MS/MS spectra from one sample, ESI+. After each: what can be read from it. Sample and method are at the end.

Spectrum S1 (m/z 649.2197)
[629.222,46] / [536.003,61] / [397.048,48] C9H17O17+ / [365.136,56] / [349.071,47] C20H13O6+ / [338.104,243] / [337.105,1000] C20H17O5+ / [335.092,49] C20H15O5+ / [325.107,60] C19H17O5+ / [311.025,74] C9H11O12+ / [307.020,49] / [277.121,45] C19H17O2+ / [274.008,57] / [272.061,84] / [164.072,157] / [163.061,766] C6H11O5+ / [149.059,69] C9H9O2+ / [145.049,389] C6H9O4+ / [127.040,168] C6H7O3+ / [117.047,50] / [109.035,52] / [97.031,71]
Identity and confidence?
Ion formula C24H41O20+; adduct and structure open. Class: Organooxygen compounds. Confidence 0.99. Elutes at 80 s.

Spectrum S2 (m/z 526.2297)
[337.108,85] / [312.131,57] / [311.127,418] / [293.119,184] / [283.153,86] C15H23O5+ / [276.108,101] C11H18NO7+ / [275.108,211] C19H15O2+ / [274.075,90] C7H16NO10+ / [269.116,156] C17H17O3+ / [265.119,54] / [257.093,67] / [253.086,273] C16H13O3+ / [251.109,156] C17H15O2+ / [250.093,71] C9H16NO7+ / [249.094,47] C10H17O7+ / [248.969,56] / [237.022,51] C7H9O9+ / [226.105,48] / [225.105,59] / [212.075,148] / [211.073,1000] C14H11O2+ / [107.053,53]
What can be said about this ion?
Likely formula C25H32O11 ([M+NH4]+, ion C25H36NO11+). Confidence 0.93. Elutes at 500 s.

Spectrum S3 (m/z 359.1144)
[296.100,61] / [295.095,340] C18H15O4+ (CH2O2 + H2O lost) / [277.085,183] C18H13O3+ (CH6O4 lost) / [267.102,135] C17H15O3+ (C2H4O4 lost) / [257.080,62] C15H13O4+ / [250.095,89] / [249.090,467] C17H13O2+ / [235.075,85] C16H11O2+ / [231.078,97] C17H11O+ / [221.096,91] C16H13O+ / [212.079,159] / [211.075,1000] C14H11O2+ / [193.102,44] C15H13+ / [163.076,46] C10H11O2+ / [105.035,43] C7H5O+
What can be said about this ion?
Likely formula C19H18O7 ([M+H]+, ion C19H19O7+). Confidence 0.97. Elutes at 539 s.

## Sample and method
Species named by the depositors: Colostethus panamansis
Mass spectrometer: maXis
Setting: dorsal skin
Medium: R2A broth
Extract: ethyl acetate
Study: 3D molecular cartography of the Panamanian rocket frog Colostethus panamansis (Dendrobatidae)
